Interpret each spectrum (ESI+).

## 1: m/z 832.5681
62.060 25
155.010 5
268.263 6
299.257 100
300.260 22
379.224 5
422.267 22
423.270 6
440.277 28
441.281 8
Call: Unassigned. Elutes at 5.0 min.

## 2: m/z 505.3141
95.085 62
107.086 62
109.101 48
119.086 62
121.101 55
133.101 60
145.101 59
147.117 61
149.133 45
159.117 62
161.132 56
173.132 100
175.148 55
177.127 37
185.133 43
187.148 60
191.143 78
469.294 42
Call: Likely formula C29H44O7 ([M+H]+, ion C29H45O7+). Elutes at 4.0 min.
Assigned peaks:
95.085 C7H11+
107.086 C8H11+
109.101 C8H13+
119.086 C9H11+
121.101 C9H13+
133.101 C10H13+
145.101 C11H13+
147.117 C11H15+
149.133 C11H17+
159.117 C12H15+
161.132 C12H17+
173.132 C13H17+
175.148 C13H19+
177.127 C12H17O+
185.133 C14H17+
187.148 C14H19+
191.143 C13H19O+
469.294 C29H41O5+ (loss of 2 H2O)

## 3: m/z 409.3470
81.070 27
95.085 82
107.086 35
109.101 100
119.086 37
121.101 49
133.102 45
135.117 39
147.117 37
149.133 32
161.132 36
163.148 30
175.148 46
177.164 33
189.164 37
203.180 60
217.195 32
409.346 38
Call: The ion is C29H45O+. Elutes at 5.9 min.
Assigned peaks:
81.070 C6H9+
95.085 C7H11+
107.086 C8H11+
109.101 C8H13+
119.086 C9H11+
121.101 C9H13+
133.102 C10H13+
135.117 C10H15+
147.117 C11H15+
149.133 C11H17+
161.132 C12H17+
163.148 C12H19+
175.148 C13H19+
177.164 C13H21+
189.164 C14H21+
203.180 C15H23+
217.195 C16H25+ (loss of C13H20O)
409.346 C29H45O+ precursor
Chance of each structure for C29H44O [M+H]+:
24-Norursa-3,12-dien-11-one, CC1=CCCC2(C)C1CCC1(C)C2C(=O)C=C2C3C(C)C(C)CCC3(C)CCC21C: 16%
CC1(C)CCC2=C(C1)C1=CCC3C4(C)CCC(=O)C(C)(C)C4CCC3(C)C1(C)CC2 (in silico): 3%
not listed: 81%

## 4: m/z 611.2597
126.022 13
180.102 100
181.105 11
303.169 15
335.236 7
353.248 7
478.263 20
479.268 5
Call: No annotation. Elutes at 3.7 min.

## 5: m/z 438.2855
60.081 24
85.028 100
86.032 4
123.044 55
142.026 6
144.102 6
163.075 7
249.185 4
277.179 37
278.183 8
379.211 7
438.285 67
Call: CAR 17:4;O2, C24H39NO6, [M+H]+; acylcarnitine by its class-specific fragments. Elutes at 3.8 min.
Assigned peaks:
60.081 C3H10N+
85.028 C4H5O2+
123.044 C7H7O2+
144.102 C7H14NO2+
163.075 C10H11O2+
249.185 C16H25O2+ (loss of C8H15NO4)
277.179 C17H25O3+ (loss of C7H15NO3)
379.211 C21H31O6+ (loss of C3H9N)
438.285 C24H40NO6+ precursor

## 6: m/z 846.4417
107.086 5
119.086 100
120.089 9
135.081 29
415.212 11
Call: Unassigned. Elutes at 4.9 min.

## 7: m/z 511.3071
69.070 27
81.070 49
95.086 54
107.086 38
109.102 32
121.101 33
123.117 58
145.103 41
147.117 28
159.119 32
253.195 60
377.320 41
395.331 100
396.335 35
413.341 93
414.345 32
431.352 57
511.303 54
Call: No annotation. Elutes at 4.5 min.

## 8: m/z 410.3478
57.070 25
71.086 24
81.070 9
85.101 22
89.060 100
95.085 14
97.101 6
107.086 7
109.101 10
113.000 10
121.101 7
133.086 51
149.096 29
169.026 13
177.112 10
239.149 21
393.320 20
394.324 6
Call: Likely formula C21H44O6 ([M+NH4]+, ion C21H48NO6+). Elutes at 5.4 min.
Assigned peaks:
57.070 C4H9+
71.086 C5H11+
81.070 C6H9+
85.101 C6H13+
95.085 C7H11+
97.101 C7H13+
107.086 C8H11+
109.101 C8H13+
121.101 C9H13+
149.096 C10H13O+
239.149 C10H23O6+ (loss of C11H25N)
393.320 C21H45O6+ (loss of NH3)
Chance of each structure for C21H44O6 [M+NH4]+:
2-[2-[2-[2-(2-undecoxyethoxy)ethoxy]ethoxy]ethoxy]ethanol, CCCCCCCCCCCOCCOCCOCCOCCOCCO: 48%
CCCCCCC(C)CCCOCCOCCOCCOCCOCCO: 3%
not listed: 49%

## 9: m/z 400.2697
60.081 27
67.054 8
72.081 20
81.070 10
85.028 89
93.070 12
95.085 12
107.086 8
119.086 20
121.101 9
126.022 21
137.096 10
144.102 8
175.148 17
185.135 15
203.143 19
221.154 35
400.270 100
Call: [M+H]+ of CAR 14:2;O2, C21H37NO6 (rule-based lipid annotation). Elutes at 3.6 min.
Assigned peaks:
60.081 C3H10N+
67.054 C5H7+
72.081 C4H10N+
81.070 C6H9+
85.028 C4H5O2+
93.070 C7H9+
95.085 C7H11+
107.086 C8H11+
119.086 C9H11+
121.101 C9H13+
137.096 C9H13O+
144.102 C7H14NO2+
175.148 C13H19+
203.143 C14H19O+ (loss of C7H19NO5)
221.154 C14H21O2+ (loss of C7H17NO4)
400.270 C21H38NO6+ precursor

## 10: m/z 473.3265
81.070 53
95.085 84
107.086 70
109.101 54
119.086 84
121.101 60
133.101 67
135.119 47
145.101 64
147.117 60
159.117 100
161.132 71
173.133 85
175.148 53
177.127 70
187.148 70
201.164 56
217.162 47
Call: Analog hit: ilexgeninA | CC1CCC2(C(=O)O)CCC3(C)C(=CCC4C5(C)CCC(O)C(C)(C(=O)O)C5CCC43C)C2C1(C)O | [M+H]+ | delta -30.0106 | -CH2O. Ion C29H45O5+, neutral C29H44O5. The link is tentative. Elutes at 3.8 min.
Assigned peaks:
81.070 C6H9+
95.085 C7H11+
107.086 C8H11+
109.101 C8H13+
119.086 C9H11+
121.101 C9H13+
133.101 C10H13+
145.101 C11H13+
147.117 C11H15+
159.117 C12H15+
161.132 C12H17+
173.133 C13H17+
175.148 C13H19+
187.148 C14H19+
201.164 C15H21+

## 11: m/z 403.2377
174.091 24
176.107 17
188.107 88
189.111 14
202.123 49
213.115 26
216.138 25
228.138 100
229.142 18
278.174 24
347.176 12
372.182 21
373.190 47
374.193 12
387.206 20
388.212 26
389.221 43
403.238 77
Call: No annotation. Elutes at 5.6 min.

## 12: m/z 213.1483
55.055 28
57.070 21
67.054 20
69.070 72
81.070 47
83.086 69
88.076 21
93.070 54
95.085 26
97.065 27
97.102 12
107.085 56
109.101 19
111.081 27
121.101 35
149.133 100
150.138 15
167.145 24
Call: Level 2: Dodecanedioic acid | C12H22O4 | [M+H-H2O]+ | O=C(O)CCCCCCCCCCC(=O)O Shorthand FA 12:1;O2. Chain, branch and double-bond positions are not determined. Elutes at 3.9 min.
Assigned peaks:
55.055 C4H7+ (loss of C8H14O3)
57.070 C4H9+ (loss of C8H12O3)
67.054 C5H7+ (loss of C7H14O3)
69.070 C5H9+ (loss of C7H12O3)
81.070 C6H9+ (loss of C6H12O3)
83.086 C6H11+ (loss of C6H10O3)
93.070 C7H9+ (loss of C5H12O3)
95.085 C7H11+ (loss of C5H10O3)
97.065 C6H9O+ (loss of C6H12O2)
97.102 C7H13+ (loss of C5H8O3)
107.085 C8H11+ (loss of C4H10O3)
109.101 C8H13+ (loss of C4H8O3)
111.081 C7H11O+ (loss of C5H10O2)
121.101 C9H13+ (loss of C3H8O3)
149.133 C11H17+ (loss of CH2O2 + H2O)

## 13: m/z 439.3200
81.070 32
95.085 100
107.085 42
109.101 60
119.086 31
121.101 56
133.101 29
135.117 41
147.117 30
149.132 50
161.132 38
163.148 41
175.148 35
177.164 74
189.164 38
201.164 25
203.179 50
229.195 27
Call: The ion is C29H43O3+. Elutes at 5.5 min.
Assigned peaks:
81.070 C6H9+
95.085 C7H11+
107.085 C8H11+
109.101 C8H13+
119.086 C9H11+
121.101 C9H13+
133.101 C10H13+
135.117 C10H15+
147.117 C11H15+
149.132 C11H17+
161.132 C12H17+
163.148 C12H19+
175.148 C13H19+
177.164 C13H21+
189.164 C14H21+
201.164 C15H21+
203.179 C15H23+
229.195 C17H25+

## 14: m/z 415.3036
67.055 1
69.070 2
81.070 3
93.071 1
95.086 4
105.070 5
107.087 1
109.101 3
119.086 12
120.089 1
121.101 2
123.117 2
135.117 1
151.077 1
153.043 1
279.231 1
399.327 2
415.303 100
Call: Likely formula C21H44O6 ([M+Na]+, ion C21H44NaO6+). This ion alone may not settle the call. Elutes at 5.4 min.
Assigned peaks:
67.055 C5H7+
69.070 C5H9+
81.070 C6H9+
93.071 C7H9+
95.086 C7H11+
105.070 C8H9+
107.087 C8H11+
109.101 C8H13+
119.086 C9H11+
121.101 C9H13+
123.117 C9H15+
135.117 C10H15+
415.303 C21H44NaO6+ precursor

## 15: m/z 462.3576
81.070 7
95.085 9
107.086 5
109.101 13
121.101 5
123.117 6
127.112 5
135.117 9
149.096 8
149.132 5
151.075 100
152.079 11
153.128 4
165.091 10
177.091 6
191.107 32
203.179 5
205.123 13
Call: Likely formula C28H44O4 ([M+NH4]+, ion C28H48NO4+). Elutes at 5.5 min.
Assigned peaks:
81.070 C6H9+
95.085 C7H11+
107.086 C8H11+
109.101 C8H13+
121.101 C9H13+
123.117 C9H15+
127.112 C8H15O+
135.117 C10H15+
149.096 C10H13O+
149.132 C11H17+
151.075 C9H11O2+
153.128 C10H17O+
165.091 C10H13O2+
177.091 C11H13O2+
191.107 C12H15O2+
203.179 C15H23+
205.123 C13H17O2+

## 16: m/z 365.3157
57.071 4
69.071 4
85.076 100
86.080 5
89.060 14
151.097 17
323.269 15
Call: The ion is C22H41N2O2+. Elutes at 5.7 min.
Assigned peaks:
57.071 C4H9+
69.071 C5H9+
85.076 C4H9N2+
323.269 C19H35N2O2+ (loss of C3H6)

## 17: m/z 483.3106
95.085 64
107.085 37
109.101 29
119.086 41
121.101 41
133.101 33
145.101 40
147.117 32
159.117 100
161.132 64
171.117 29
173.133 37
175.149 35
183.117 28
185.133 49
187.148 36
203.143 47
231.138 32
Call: The ion is C30H43O5+. Elutes at 4.8 min.
Assigned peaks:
95.085 C7H11+
107.085 C8H11+
109.101 C8H13+
119.086 C9H11+
121.101 C9H13+
133.101 C10H13+
145.101 C11H13+
147.117 C11H15+
159.117 C12H15+
161.132 C12H17+
171.117 C13H15+
173.133 C13H17+
175.149 C13H19+
183.117 C14H15+
185.133 C14H17+
187.148 C14H19+
203.143 C14H19O+
231.138 C15H19O2+

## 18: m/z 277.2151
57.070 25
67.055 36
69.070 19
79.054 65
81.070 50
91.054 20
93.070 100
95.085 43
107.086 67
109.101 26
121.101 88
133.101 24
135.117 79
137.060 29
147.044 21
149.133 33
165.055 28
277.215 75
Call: FA 18:3;O, C18H30O3, [M+H-H2O]+ (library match). Elutes at 5.1 min.
Assigned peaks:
57.070 C4H9+
67.055 C5H7+
69.070 C5H9+
79.054 C6H7+ (loss of C12H22O2)
81.070 C6H9+ (loss of C12H20O2)
91.054 C7H7+ (loss of C11H22O2)
93.070 C7H9+ (loss of C11H20O2)
95.085 C7H11+ (loss of C11H18O2)
107.086 C8H11+ (loss of C10H18O2)
109.101 C8H13+ (loss of C10H16O2)
121.101 C9H13+ (loss of C9H16O2)
133.101 C10H13+ (loss of C8H16O2)
135.117 C10H15+ (loss of C8H14O2)
137.060 C8H9O2+ (loss of C10H20)
149.133 C11H17+ (loss of C7H12O2)
277.215 C18H29O2+ precursor

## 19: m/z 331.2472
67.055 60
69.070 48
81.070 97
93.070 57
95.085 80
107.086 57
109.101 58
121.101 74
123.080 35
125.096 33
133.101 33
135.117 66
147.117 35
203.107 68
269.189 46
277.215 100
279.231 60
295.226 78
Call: Likely formula C18H34O5 ([M+H]+, ion C18H35O5+). Elutes at 4.1 min.
Assigned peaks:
67.055 C5H7+
69.070 C5H9+
81.070 C6H9+
93.070 C7H9+
95.085 C7H11+
107.086 C8H11+
109.101 C8H13+
121.101 C9H13+
123.080 C8H11O+
125.096 C8H13O+
133.101 C10H13+ (loss of C8H22O5)
135.117 C10H15+ (loss of C8H20O5)
147.117 C11H15+ (loss of C7H20O5)
277.215 C18H29O2+ (loss of 3 H2O)
295.226 C18H31O3+ (loss of 2 H2O)

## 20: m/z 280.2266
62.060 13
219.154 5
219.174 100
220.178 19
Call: Likely formula C17H29NO2 ([M+H]+, ion C17H30NO2+). Elutes at 3.5 min.
Assigned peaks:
62.060 C2H8NO+
219.174 C15H23O+ (loss of C2H7NO)
Chance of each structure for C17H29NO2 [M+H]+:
2,6-ditert-butyl-4-[(2-hydroxyethylamino)methyl]phenol, CC(C)(C)c1cc(CNCCO)cc(C(C)(C)C)c1O: 35%
not listed: 65%

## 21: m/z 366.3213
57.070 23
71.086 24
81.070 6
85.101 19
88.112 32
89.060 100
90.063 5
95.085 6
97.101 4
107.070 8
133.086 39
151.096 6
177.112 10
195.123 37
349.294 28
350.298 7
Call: The ion is C19H44NO5+. Elutes at 5.4 min.
Assigned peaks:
57.070 C4H9+
71.086 C5H11+
81.070 C6H9+
85.101 C6H13+
95.085 C7H11+
97.101 C7H13+
107.070 C4H11O3+
151.096 C6H15O4+
195.123 C8H19O5+ (loss of C11H25N)
349.294 C19H41O5+ (loss of NH3)

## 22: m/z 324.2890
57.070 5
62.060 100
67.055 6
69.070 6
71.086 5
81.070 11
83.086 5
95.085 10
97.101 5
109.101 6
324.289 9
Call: Lipid NAE 18:2 (C20H37NO2, [M+H]+); chains and positions are not fixed. Elutes at 5.5 min.
Assigned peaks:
57.070 C4H9+
62.060 C2H8NO+
67.055 C5H7+
69.070 C5H9+
71.086 C5H11+
81.070 C6H9+
83.086 C6H11+
95.085 C7H11+
97.101 C7H13+
109.101 C8H13+
324.289 C20H38NO2+ precursor

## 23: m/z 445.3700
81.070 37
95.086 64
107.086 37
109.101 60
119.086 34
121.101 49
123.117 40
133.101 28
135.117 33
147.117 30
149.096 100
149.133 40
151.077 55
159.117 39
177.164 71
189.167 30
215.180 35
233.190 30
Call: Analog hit: Uvaol | CC1CCC2(CO)CCC3(C)C(=CCC4C5(C)CCC(O)C(C)(C)C5CCC43C)C2C1C | [M+H]+ | delta +1.9793 | +O -CH2. Likely C29H48O3, observed as [M+H]+. The scaffold is a hypothesis. Elutes at 5.4 min.
Assigned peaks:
81.070 C6H9+
95.086 C7H11+
107.086 C8H11+
109.101 C8H13+
119.086 C9H11+
121.101 C9H13+
123.117 C9H15+
133.101 C10H13+
135.117 C10H15+
147.117 C11H15+
149.096 C10H13O+
149.133 C11H17+
159.117 C12H15+
177.164 C13H21+
215.180 C16H23+

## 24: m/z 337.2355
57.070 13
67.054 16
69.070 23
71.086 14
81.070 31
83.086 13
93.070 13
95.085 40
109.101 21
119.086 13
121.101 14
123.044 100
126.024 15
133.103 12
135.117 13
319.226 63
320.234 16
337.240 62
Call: Level 3: related to FA 20:4, with +O2 (+31.9898 Da). Ion C20H33O4+, neutral C20H32O4. The formula is firmer than the structure. Elutes at 5.1 min.
Assigned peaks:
57.070 C4H9+
67.054 C5H7+
69.070 C5H9+
71.086 C5H11+
81.070 C6H9+
83.086 C6H11+
93.070 C7H9+
95.085 C7H11+
109.101 C8H13+
119.086 C9H11+
121.101 C9H13+
123.044 C7H7O2+
135.117 C10H15+
319.226 C20H31O3+ (loss of H2O)
337.240 C20H33O4+ precursor

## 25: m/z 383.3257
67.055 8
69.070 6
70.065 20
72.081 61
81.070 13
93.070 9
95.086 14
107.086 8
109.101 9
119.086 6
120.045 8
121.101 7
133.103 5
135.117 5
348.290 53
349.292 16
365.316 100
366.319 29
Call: Likely formula C22H42N2O3 ([M+H]+, ion C22H43N2O3+). Elutes at 4.0 min.
Assigned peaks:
67.055 C5H7+
69.070 C5H9+
70.065 C4H8N+
72.081 C4H10N+
81.070 C6H9+
93.070 C7H9+
95.086 C7H11+
107.086 C8H11+
109.101 C8H13+
119.086 C9H11+
120.045 C7H6NO+
121.101 C9H13+
135.117 C10H15+
348.290 C22H38NO2+ (loss of H2O + NH3)
365.316 C22H41N2O2+ (loss of H2O)

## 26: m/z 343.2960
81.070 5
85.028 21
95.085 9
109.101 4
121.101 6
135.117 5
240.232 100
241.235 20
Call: [M+H]+ of C19H38N2O3. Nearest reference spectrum Lauramidopropyl betaine, CCCCCCCCCCCC(=O)NCCC[N+](C)(C)CC(=O)[O-]; the fit is partial, so an isomer is as likely. Branching and double-bond position are not determined by this spectrum. Elutes at 4.3 min.
Assigned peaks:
81.070 C6H9+
95.085 C7H11+
109.101 C8H13+
240.232 C15H30NO+ (loss of C4H9NO2)

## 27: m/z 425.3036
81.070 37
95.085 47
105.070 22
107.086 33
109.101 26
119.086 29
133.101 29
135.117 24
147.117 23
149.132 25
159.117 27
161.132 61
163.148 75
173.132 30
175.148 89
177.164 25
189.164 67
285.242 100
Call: The ion is C28H41O3+. Elutes at 4.8 min.
Assigned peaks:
81.070 C6H9+
95.085 C7H11+
105.070 C8H9+
107.086 C8H11+
109.101 C8H13+
119.086 C9H11+
133.101 C10H13+
135.117 C10H15+
147.117 C11H15+
149.132 C11H17+
159.117 C12H15+
161.132 C12H17+
163.148 C12H19+
173.132 C13H17+
175.148 C13H19+
177.164 C13H21+
189.164 C14H21+
285.242 C17H33O3+ (loss of C11H8)

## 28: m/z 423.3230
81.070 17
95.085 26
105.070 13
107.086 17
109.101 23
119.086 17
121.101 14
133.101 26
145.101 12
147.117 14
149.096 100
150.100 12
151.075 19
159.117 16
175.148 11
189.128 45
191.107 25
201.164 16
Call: The ion is C29H43O2+. Elutes at 4.9 min.
Assigned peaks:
81.070 C6H9+
95.085 C7H11+
105.070 C8H9+
107.086 C8H11+
109.101 C8H13+
119.086 C9H11+
121.101 C9H13+
133.101 C10H13+
145.101 C11H13+
147.117 C11H15+
149.096 C10H13O+
151.075 C9H11O2+
159.117 C12H15+
175.148 C13H19+
189.128 C13H17O+
191.107 C12H15O2+
201.164 C15H21+

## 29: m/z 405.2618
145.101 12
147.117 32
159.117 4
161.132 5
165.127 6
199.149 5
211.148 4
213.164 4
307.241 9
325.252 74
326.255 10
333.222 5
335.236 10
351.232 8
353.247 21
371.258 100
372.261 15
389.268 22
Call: Level 3: related to the [M+H]+ ion of a known compound, CC(CCC(=O)OCC#CCO)C1CCC2C3C(O)CC4CC(O)CCC4(C)C3CC(=O)C12C, with -C4H6O (-70.0419 Da). That gives C24H36O5 ([M+H]+). The formula is firmer than the structure. Elutes at 4.9 min.
Assigned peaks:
145.101 C11H13+
147.117 C11H15+
159.117 C12H15+
161.132 C12H17+
199.149 C15H19+
211.148 C16H19+ (loss of C8H18O5)
213.164 C16H21+ (loss of C8H16O5)
307.241 C23H31+ (loss of CH6O5)
325.252 C23H33O+ (loss of CH4O4)
351.232 C24H31O2+ (loss of 3 H2O)

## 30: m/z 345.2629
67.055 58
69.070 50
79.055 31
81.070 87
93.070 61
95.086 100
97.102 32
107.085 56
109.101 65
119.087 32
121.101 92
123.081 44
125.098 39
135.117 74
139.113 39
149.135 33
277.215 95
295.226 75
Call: Likely formula C19H36O5 ([M+H]+, ion C19H37O5+). Elutes at 4.8 min.
Assigned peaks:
67.055 C5H7+
69.070 C5H9+
79.055 C6H7+
81.070 C6H9+
93.070 C7H9+
95.086 C7H11+
97.102 C7H13+
107.085 C8H11+
109.101 C8H13+
121.101 C9H13+
123.081 C8H11O+
135.117 C10H15+
277.215 C18H29O2+ (loss of CH8O3)
295.226 C18H31O3+ (loss of CH6O2)

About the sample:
Sample origin: Mus musculus
Mass spectrometer: Q-Exactive
Preparation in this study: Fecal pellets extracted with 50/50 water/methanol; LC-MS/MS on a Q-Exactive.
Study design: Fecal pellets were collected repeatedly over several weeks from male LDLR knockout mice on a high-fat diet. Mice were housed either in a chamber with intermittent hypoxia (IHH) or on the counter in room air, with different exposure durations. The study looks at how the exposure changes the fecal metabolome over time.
Setting: On counter
Genotype: LDLR knockout
Treatment: room air control
Time: collection 1
Dose: 4 weeks
Extract: 50/50 water/methanol
Material: feces
Medium: high-fat diet
Latitude and longitude as deposited: 32.84 N, 117.26 W
Cage: 12
Title: Mouse Fecal Metabolites
